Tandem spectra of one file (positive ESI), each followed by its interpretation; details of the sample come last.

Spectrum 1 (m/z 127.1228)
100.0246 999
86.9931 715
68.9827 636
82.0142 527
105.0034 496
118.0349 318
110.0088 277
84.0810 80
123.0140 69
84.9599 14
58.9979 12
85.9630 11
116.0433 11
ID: Not annotated. RT = 1.3 min

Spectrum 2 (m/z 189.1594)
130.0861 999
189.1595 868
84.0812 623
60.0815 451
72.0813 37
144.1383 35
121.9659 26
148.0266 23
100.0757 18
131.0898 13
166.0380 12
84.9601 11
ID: Ion formula C9H21N2O2+; adduct and structure open. Class: Carboxylic acids and derivatives. RT = 1.3 min.
Peaks: 60.0815: C3H10N+; 84.0812: C5H10N+; 130.0861: C6H12NO2+ loss of C3H9N; 189.1595: C9H21N2O2+ precursor

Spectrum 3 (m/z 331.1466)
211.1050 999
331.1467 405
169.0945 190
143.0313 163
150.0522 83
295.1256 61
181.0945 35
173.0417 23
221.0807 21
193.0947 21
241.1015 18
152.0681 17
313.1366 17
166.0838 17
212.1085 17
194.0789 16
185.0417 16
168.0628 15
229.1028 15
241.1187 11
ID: Likely formula C12H24N2O7 ([M+Na]+, ion C12H24N2NaO7+). RT = 1.3 min.
Candidates for C12H24N2O7 [M+Na]+, with the chance of each: 16% NC(CCCCNC(C=O)C(O)C(O)C(O)CO)C(=O)O; 8% NC(CCCCNC1OC(CO)C(O)C(O)C1O)C(=O)O; 5% NCCCCC(NC(C=O)C(O)C(O)C(O)CO)C(=O)O (in silico); 3% Glucoselysine, NC(CCCCNC1C(O)OC(CO)C(O)C1O)C(=O)O; 68% not listed
Peaks: 143.0313: C4H8NaO4+; 150.0522: C6H9NNaO2+; 169.0945: C6H14N2NaO2+; 211.1050: C8H16N2NaO3+; 331.1467: C12H24N2NaO7+ precursor

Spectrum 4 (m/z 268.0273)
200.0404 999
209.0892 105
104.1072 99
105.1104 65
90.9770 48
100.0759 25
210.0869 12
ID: No confident match or formula. RT = 1.4 min

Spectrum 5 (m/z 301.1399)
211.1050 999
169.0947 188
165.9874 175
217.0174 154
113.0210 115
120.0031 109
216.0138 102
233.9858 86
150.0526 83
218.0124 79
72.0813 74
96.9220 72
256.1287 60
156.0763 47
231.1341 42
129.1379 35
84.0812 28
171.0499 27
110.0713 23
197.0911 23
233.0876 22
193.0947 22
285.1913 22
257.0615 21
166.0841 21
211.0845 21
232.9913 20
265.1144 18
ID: Not annotated. RT = 1.4 min

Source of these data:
Organism: Mus musculus
Sample metadata: treatment: high-fat diet
Dataset: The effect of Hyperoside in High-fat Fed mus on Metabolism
Tags: hyperin, intestinal flora, transcriptomics, metabolomics
Repository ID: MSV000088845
